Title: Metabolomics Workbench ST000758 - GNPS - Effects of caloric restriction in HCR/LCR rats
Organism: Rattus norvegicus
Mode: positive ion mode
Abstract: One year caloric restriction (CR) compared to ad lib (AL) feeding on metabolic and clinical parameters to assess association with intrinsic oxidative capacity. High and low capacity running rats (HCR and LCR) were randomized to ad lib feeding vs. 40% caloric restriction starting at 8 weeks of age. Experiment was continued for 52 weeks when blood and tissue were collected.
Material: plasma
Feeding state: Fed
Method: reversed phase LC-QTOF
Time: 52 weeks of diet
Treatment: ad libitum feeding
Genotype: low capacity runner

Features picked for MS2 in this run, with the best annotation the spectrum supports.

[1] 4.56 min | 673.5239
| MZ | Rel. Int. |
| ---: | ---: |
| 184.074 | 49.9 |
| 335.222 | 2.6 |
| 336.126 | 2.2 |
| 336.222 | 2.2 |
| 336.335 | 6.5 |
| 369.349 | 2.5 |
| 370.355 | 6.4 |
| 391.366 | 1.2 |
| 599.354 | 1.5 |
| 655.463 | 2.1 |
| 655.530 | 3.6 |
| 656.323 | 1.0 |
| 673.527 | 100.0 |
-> Level 3: SM 32:2;O2 | C37H73N2O6P | [M+H]+.
Assigned peaks: 184.074: C5H15NO4P+; 369.349: C22H45N2O2+; 673.527: C37H74N2O6P+ (precursor)

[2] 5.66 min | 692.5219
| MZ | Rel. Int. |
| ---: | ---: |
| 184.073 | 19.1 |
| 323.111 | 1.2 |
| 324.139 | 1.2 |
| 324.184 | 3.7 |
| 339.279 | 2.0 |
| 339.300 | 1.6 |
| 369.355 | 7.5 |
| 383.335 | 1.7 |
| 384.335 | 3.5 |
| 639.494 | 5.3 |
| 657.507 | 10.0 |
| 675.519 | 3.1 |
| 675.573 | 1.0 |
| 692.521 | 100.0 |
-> Level 3: PC 29:0 | C37H74NO8P | [M+H]+.
Assigned peaks: 184.073: C5H15NO4P+; 324.184: C18H29O3P+•; 639.494: C34H72O8P+ (C3H3N lost); 692.521: C37H75NO8P+ (precursor)

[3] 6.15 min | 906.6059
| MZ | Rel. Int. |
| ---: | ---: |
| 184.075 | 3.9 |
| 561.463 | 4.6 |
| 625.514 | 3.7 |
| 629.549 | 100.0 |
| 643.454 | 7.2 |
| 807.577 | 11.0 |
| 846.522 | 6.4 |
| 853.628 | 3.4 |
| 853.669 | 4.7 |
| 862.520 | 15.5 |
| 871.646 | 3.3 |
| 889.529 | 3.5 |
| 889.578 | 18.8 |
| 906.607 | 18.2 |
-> phosphatidylinositol; PI 38:3; C47H85O13P; [M+NH4]+.
Assigned peaks: 561.463: C32H66O5P+; 629.549: C41H73O4+; 643.454: C32H68O10P+; 807.577: C43H84O11P+ (C4H5NO2 lost); 889.578: C47H86O13P+ (NH3 lost); 906.607: C47H89NO13P+ (precursor)

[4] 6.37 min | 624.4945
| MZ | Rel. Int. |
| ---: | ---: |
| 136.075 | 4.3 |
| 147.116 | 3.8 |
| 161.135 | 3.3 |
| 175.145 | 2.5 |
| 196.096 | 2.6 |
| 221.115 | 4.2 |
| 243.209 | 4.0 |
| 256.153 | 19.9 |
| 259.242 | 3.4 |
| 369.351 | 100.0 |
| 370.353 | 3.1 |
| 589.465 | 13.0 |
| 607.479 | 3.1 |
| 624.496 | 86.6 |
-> Likely formula C40H62O4 ([M+NH4]+, ion C40H66NO4+).
Structure candidates for C40H62O4 [M+NH4]+, most likely first: CC(C)CCCC(C)C1CCC2C3CC=C4CC(OC(=O)CCCCOC(=O)C5CC6C=CC5C6)CCC4(C)C3CCC12C (0.11); other (0.89)
Assigned peaks: 256.153: C13H22NO4+; 369.351: C27H45+; 589.465: C40H61O3+ (H2O + NH3 lost); 624.496: C40H66NO4+ (precursor)

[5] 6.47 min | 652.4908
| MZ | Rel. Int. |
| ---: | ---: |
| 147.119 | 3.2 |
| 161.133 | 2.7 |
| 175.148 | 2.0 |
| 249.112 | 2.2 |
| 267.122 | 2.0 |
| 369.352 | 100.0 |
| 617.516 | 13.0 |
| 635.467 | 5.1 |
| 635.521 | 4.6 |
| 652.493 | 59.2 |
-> Likely formula C41H62O5 ([M+NH4]+, ion C41H66NO5+).
Assigned peaks: 369.352: C27H45+; 635.467: C41H63O5+ (NH3 lost); 652.493: C41H66NO5+ (precursor)

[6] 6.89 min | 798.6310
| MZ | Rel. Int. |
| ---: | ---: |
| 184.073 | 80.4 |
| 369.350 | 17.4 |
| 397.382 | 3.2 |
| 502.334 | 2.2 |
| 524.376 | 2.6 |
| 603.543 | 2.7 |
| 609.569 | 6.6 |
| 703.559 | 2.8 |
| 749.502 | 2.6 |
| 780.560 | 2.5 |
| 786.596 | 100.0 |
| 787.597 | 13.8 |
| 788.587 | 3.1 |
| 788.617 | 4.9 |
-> [M+H]+ of PC O-38:3, C46H88NO7P (rule-based lipid annotation). Sum composition; the individual chains are not resolved.
Assigned peaks: 184.073: C5H15NO4P+; 369.350: C27H45+

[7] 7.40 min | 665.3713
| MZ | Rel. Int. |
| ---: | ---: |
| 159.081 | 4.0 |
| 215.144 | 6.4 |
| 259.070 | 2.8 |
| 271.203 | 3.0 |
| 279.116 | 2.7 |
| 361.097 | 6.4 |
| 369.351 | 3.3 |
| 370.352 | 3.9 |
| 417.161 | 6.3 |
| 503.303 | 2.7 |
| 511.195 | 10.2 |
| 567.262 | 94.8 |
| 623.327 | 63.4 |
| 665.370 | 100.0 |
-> C38H46FN8O2+ fits the precursor and fragments; [M+H]+ of C38H45FN8O2. Structure not assigned.
Assigned peaks: 159.081: C11H11O+; 567.262: C31H32FN8O2+ (C7H14 lost); 623.327: C35H40FN8O2+ (C3H6 lost); 665.370: C38H46FN8O2+ (precursor)

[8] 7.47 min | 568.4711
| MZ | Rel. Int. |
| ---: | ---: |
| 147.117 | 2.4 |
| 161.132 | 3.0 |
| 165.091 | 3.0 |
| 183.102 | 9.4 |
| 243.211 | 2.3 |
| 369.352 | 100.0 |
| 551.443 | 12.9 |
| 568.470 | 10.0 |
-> Ion formula probably C37H62NO3+. Likely class: Steroids and steroid derivatives.
Assigned peaks: 183.102: C10H15O3+; 369.352: C27H45+ (C10H17NO3 lost); 551.443: C37H59O3+ (NH3 lost); 568.470: C37H62NO3+ (precursor)

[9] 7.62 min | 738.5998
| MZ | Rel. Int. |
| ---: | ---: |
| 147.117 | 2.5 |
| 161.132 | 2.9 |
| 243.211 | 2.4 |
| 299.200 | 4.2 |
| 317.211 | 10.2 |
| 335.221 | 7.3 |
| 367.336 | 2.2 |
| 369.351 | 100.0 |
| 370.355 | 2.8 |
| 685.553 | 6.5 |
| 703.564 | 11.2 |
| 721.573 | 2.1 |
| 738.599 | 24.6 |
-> Composition C47H80NO5+; not identified further.
Assigned peaks: 299.200: C20H27O2+; 317.211: C20H29O3+; 335.221: C20H31O4+; 369.351: C27H45+; 685.553: C47H73O3+ (2 H2O + NH3 lost); 703.564: C47H75O4+ (H2O + NH3 lost); 738.599: C47H80NO5+ (precursor)

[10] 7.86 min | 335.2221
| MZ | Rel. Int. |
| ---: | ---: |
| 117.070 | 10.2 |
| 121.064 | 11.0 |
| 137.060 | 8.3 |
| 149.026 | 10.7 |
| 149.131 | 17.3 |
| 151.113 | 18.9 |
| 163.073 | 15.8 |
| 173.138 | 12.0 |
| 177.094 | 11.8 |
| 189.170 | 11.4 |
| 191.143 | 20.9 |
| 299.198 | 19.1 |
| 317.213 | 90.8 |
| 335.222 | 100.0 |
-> Composition C20H31O4+; not identified further.
Assigned peaks: 117.070: C9H9+; 137.060: C8H9O2+ (C12H22O2 lost); 151.113: C10H15O+ (C10H16O3 lost); 191.143: C13H19O+ (C7H12O3 lost); 317.213: C20H29O3+ (H2O lost); 335.222: C20H31O4+ (precursor)

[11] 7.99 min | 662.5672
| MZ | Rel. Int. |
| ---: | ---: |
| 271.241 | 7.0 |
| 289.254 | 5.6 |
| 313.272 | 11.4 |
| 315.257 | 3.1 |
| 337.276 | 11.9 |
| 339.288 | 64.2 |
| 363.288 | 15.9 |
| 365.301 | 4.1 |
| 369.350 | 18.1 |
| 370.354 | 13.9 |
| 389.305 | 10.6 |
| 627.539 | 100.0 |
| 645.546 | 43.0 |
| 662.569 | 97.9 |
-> Fragments are those of a diacylglycerol. Mass fits DG 38:4, C41H72O5, as [M+NH4]+.
Assigned peaks: 289.254: C20H33O+; 337.276: C24H35N+•; 339.288: C21H39O3+; 363.288: C23H39O3+; 369.350: C27H45+; 389.305: C25H41O3+; 627.539: C41H71O4+ (H2O + NH3 lost); 645.546: C41H73O5+ (NH3 lost); 662.569: C41H76NO5+ (precursor)

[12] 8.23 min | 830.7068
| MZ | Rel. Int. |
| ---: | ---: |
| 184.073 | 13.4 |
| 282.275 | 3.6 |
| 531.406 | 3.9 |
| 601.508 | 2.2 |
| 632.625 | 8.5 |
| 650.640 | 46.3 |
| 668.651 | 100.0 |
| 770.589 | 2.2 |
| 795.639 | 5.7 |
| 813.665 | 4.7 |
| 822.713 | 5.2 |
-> Composition C48H96NO9+; not identified further.
Assigned peaks: 184.073: C9H12O4+•; 650.640: C46H82O+•; 668.651: C46H84O2+•

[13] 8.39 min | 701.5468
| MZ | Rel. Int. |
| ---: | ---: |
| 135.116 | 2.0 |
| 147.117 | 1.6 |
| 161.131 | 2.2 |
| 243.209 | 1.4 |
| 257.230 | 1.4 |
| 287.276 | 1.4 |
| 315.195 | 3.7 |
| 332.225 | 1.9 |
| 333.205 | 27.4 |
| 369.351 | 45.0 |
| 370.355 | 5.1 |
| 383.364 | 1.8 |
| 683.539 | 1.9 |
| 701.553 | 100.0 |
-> Likely formula C45H74O4 ([M+Na]+, ion C45H74NaO4+). Likely class: Steroids and steroid derivatives. Another ion of the same compound would help confirm this.
Assigned peaks: 135.116: C10H15+; 683.539: C45H72NaO3+ (H2O lost); 701.553: C45H74NaO4+ (precursor)

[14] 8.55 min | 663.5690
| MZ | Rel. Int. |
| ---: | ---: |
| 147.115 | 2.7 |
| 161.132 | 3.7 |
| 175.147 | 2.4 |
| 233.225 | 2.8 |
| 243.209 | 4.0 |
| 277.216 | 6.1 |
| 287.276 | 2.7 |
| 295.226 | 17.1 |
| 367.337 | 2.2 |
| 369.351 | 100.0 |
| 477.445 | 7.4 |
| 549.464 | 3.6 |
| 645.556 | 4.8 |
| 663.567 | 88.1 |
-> Composition C45H75O3+; not identified further.
Assigned peaks: 277.216: C18H29O2+; 295.226: C18H31O3+; 369.351: C27H45+; 477.445: C35H57+ (C10H18O3 lost); 663.567: C45H75O3+ (precursor)

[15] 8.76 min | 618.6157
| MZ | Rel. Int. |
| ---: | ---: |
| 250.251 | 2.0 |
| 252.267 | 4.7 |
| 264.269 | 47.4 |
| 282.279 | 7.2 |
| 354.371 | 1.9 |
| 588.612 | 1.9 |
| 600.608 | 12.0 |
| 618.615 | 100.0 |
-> Composition C41H80NO2+; not identified further.
Assigned peaks: 264.269: C18H34N+; 282.279: C18H36NO+; 600.608: C41H78NO+ (H2O lost); 618.615: C41H80NO2+ (precursor)

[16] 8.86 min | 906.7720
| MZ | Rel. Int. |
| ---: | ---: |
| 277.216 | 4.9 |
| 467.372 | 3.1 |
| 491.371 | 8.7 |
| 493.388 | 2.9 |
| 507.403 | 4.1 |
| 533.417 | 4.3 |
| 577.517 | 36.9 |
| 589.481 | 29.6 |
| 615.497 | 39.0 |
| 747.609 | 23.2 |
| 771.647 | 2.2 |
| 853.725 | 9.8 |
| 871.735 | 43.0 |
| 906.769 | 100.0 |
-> Level 4: C55H100O8 | [M+NH4]+.
Assigned peaks: 277.216: C18H29O2+; 467.372: C28H51O5+; 491.371: C30H51O5+; 493.388: C30H53O5+; 507.403: C31H55O5+; 577.517: C37H69O4+; 589.481: C37H65O5+; 747.609: C46H83O7+ (C9H21NO lost); 853.725: C55H97O6+ (2 H2O + NH3 lost); 871.735: C55H99O7+ (H2O + NH3 lost); 906.769: C55H104NO8+ (precursor)

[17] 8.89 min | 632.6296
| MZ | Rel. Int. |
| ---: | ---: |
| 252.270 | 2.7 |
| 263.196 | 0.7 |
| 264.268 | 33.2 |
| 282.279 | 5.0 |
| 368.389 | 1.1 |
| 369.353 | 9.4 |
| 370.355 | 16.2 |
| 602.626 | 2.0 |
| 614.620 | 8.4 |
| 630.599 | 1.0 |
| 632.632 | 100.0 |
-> Composition C42H82NO2+; not identified further.
Assigned peaks: 252.270: C17H34N+; 264.268: C18H34N+; 282.279: C18H36NO+; 602.626: C41H80NO+ (CH2O lost); 632.632: C42H82NO2+ (precursor)

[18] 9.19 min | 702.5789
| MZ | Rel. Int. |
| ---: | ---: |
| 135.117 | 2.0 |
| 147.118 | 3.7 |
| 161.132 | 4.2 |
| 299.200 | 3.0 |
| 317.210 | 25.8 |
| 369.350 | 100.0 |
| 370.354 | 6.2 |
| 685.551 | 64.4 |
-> Composition C45H77NNaO3+; not identified further. Another ion of the same compound would help confirm this.
Assigned peaks: 161.132: C12H17+; 685.551: C45H74NaO3+ (NH3 lost)

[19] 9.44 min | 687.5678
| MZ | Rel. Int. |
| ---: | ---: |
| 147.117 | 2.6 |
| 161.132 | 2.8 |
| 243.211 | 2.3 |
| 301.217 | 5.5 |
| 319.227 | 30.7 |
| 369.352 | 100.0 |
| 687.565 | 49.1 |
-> Composition C47H75O3+; not identified further. Another ion of the same compound would help confirm this.
Assigned peaks: 301.217: C20H29O2+; 319.227: C20H31O3+; 369.352: C27H45+; 687.565: C47H75O3+ (precursor)

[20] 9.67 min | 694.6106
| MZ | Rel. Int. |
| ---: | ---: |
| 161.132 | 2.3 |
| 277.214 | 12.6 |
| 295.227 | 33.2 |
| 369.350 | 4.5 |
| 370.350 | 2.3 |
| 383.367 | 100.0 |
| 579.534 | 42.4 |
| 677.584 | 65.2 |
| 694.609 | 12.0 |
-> Composition C46H80NO3+; not identified further.
Assigned peaks: 295.227: C18H31O3+; 369.350: C27H45+; 383.367: C28H47+; 579.534: C40H69NO+•; 677.584: C46H77O3+ (NH3 lost); 694.609: C46H80NO3+ (precursor)

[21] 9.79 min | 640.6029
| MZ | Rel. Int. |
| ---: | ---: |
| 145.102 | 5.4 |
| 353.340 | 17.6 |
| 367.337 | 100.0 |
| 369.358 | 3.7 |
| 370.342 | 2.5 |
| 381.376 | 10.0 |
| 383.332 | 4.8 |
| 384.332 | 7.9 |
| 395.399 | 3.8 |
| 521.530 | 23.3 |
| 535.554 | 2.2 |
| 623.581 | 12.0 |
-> Likely formula C43H74O2 ([M+NH4]+, ion C43H78NO2+).
Assigned peaks: 145.102: C11H13+; 367.337: C27H43+; 383.332: C27H43O+; 521.530: C35H69O2+ (C8H9N lost); 623.581: C43H75O2+ (NH3 lost)

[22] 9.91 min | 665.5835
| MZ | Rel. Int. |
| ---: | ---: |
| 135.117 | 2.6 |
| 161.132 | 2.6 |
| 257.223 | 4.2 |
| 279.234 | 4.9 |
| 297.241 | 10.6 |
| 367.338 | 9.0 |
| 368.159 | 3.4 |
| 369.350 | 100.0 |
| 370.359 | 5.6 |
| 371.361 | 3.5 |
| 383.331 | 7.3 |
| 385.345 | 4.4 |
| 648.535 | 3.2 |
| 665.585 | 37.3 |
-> Lipid CE 18:2;O (C45H76O3, [M+H]+); chains and positions are not fixed.
Assigned peaks: 297.241: C18H33O3+; 367.338: C27H43+; 369.350: C27H45+; 383.331: C27H43O+; 385.345: C27H45O+; 665.585: C45H77O3+ (precursor)

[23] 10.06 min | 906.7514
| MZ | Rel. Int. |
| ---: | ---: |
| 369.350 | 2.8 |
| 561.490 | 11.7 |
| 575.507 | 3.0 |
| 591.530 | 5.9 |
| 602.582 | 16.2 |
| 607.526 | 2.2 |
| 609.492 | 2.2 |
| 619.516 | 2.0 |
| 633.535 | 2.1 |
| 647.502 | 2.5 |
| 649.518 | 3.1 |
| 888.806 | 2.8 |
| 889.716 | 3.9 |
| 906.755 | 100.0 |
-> Composition C58H100NO6+; not identified further.
Assigned peaks: 561.490: C36H65O4+; 602.582: C44H74+•; 609.492: C40H65O4+; 619.516: C38H69NO5+•; 633.535: C39H71NO5+•; 647.502: C43H67O4+; 649.518: C43H69O4+; 906.755: C58H100NO6+ (precursor)

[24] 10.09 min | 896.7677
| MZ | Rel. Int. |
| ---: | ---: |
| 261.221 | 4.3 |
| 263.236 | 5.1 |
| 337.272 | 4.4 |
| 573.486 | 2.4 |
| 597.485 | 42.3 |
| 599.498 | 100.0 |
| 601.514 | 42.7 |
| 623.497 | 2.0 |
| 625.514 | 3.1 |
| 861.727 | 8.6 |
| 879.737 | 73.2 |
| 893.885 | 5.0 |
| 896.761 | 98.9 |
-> Precursor ion composition C57H102NO6+; no structure assigned.
Assigned peaks: 261.221: C18H29O+; 263.236: C18H31O+; 337.272: C21H37O3+; 597.485: C39H65O4+; 896.761: C57H102NO6+ (precursor)

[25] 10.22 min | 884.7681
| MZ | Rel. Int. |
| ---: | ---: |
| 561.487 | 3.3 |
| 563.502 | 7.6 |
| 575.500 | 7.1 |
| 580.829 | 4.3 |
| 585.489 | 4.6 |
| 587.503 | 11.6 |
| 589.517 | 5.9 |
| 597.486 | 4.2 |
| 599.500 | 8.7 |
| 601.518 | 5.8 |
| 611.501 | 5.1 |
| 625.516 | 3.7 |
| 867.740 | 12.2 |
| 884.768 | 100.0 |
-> triacylglycerol; TG 53:5; C56H98O6; [M+NH4]+.
Assigned peaks: 561.487: C36H65O4+; 563.502: C36H67O4+; 585.489: C38H65O4+; 587.503: C38H67O4+; 589.517: C38H69O4+; 597.486: C39H65O4+; 601.518: C39H69O4+; 611.501: C40H67O4+; 867.740: C56H99O6+ (NH3 lost); 884.768: C56H102NO6+ (precursor)

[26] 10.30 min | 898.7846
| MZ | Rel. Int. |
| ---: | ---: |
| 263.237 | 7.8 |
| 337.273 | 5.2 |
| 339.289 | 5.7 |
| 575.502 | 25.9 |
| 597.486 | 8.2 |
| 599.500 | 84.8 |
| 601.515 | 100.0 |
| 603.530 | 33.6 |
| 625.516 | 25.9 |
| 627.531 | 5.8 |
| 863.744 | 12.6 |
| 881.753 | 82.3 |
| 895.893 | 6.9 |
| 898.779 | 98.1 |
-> Level 4: C57H104NO6+.
Assigned peaks: 263.237: C18H31O+; 337.273: C21H37O3+; 339.289: C21H39O3+; 575.502: C37H67O4+; 597.486: C39H65O4+; 625.516: C41H69O4+; 863.744: C57H99O5+ (H2O + NH3 lost); 898.779: C57H104NO6+ (precursor)

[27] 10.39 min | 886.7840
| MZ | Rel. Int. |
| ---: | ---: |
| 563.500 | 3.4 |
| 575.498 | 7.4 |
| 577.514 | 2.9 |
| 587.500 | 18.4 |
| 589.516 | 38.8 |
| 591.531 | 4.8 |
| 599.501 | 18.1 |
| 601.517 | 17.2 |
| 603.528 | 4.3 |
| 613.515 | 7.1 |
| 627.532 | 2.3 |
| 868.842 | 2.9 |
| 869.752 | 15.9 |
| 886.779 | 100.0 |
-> The ion is best explained as C56H104NO6+.
Assigned peaks: 589.516: C38H69O4+; 599.501: C39H67O4+; 601.517: C39H69O4+; 627.532: C41H71O4+; 886.779: C56H104NO6+ (precursor)

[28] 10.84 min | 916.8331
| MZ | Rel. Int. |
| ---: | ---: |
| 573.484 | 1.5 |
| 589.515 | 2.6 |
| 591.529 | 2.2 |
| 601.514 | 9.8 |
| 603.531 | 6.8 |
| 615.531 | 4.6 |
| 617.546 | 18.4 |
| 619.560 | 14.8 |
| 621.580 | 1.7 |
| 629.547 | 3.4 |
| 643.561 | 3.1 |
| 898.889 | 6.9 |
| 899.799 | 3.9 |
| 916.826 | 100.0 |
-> Precursor ion composition C58H110NO6+; no structure assigned.
Assigned peaks: 621.580: C40H77O4+; 916.826: C58H110NO6+ (precursor)

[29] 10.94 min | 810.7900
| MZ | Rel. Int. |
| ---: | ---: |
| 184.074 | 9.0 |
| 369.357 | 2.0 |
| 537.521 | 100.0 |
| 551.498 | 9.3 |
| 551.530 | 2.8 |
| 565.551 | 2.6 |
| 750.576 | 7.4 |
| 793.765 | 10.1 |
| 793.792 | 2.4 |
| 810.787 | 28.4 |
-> Ion formula probably C51H104NO5+.
Assigned peaks: 537.521: C35H69O3+; 793.765: C51H101O5+ (NH3 lost); 810.787: C51H104NO5+ (precursor)

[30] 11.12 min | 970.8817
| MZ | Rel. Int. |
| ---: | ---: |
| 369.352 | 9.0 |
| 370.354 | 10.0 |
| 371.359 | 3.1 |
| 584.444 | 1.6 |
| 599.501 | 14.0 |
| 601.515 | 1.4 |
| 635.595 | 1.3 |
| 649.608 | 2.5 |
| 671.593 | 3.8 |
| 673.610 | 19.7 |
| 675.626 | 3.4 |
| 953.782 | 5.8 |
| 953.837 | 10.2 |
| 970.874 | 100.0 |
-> Level 4: C62H116NO6+.
Assigned peaks: 369.352: C27H45+; 599.501: C39H67O4+; 635.595: C41H79O4+; 673.610: C44H81O4+; 675.626: C44H83O4+; 970.874: C62H116NO6+ (precursor)

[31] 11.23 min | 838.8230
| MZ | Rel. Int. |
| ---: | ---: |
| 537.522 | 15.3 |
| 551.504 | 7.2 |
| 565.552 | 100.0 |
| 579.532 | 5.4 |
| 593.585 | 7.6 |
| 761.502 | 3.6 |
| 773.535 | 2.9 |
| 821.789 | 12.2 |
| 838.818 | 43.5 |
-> C53H104O5, seen as [M+NH4]+: TG O-50:0.
Assigned peaks: 537.522: C35H69O3+; 593.585: C39H77O3+; 838.818: C53H108NO5+ (precursor)

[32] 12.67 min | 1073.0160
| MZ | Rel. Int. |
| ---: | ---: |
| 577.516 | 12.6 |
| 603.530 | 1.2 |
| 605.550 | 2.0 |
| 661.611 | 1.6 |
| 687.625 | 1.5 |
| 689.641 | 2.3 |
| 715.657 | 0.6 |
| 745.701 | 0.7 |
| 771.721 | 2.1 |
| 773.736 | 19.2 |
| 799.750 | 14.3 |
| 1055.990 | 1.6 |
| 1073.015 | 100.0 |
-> Ion formula probably C69H134NO6+.
Assigned peaks: 605.550: C39H73O4+; 661.611: C43H81O4+; 687.625: C45H83O4+; 689.641: C45H85O4+; 771.721: C51H95O4+; 773.736: C51H97O4+; 799.750: C53H99O4+; 1055.990: C69H131O6+ (NH3 lost); 1073.015: C69H134NO6+ (precursor)

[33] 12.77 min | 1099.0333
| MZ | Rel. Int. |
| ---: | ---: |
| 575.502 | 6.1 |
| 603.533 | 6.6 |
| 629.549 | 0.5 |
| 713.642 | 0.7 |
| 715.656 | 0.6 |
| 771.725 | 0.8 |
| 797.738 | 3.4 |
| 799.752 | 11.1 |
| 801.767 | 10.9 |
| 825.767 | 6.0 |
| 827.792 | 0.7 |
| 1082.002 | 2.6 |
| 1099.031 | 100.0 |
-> Likely formula C71H132O6 ([M+NH4]+, ion C71H136NO6+).
Assigned peaks: 629.549: C41H73O4+; 713.642: C47H85O4+; 771.725: C51H95O4+; 797.738: C53H97O4+; 799.752: C53H99O4+; 801.767: C53H101O4+; 825.767: C55H101O4+; 1099.031: C71H136NO6+ (precursor)

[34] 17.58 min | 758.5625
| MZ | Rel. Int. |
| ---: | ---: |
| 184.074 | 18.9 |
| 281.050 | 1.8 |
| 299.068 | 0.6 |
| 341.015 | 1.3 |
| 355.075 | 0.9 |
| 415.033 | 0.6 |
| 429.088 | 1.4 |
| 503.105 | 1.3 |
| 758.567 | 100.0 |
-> Lipid PC 34:2 (C42H80NO8P, [M+H]+); chains and positions are not fixed.
Assigned peaks: 184.074: C5H15NO4P+; 758.567: C42H81NO8P+ (precursor)

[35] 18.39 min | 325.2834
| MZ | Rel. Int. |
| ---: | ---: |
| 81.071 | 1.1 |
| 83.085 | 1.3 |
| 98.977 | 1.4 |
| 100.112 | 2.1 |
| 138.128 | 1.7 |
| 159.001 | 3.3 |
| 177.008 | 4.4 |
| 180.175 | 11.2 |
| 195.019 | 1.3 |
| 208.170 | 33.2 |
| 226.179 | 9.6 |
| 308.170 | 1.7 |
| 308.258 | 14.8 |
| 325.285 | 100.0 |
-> Composition C19H37N2O2+; not identified further.
Assigned peaks: 100.112: C6H14N+; 138.128: C9H16N+ (C10H21NO2 lost); 180.175: C12H22N+ (C7H15NO2 lost); 208.170: C13H22NO+ (C6H15NO lost); 226.179: C13H24NO2+ (C6H13N lost); 308.258: C19H34NO2+ (NH3 lost); 325.285: C19H37N2O2+ (precursor)
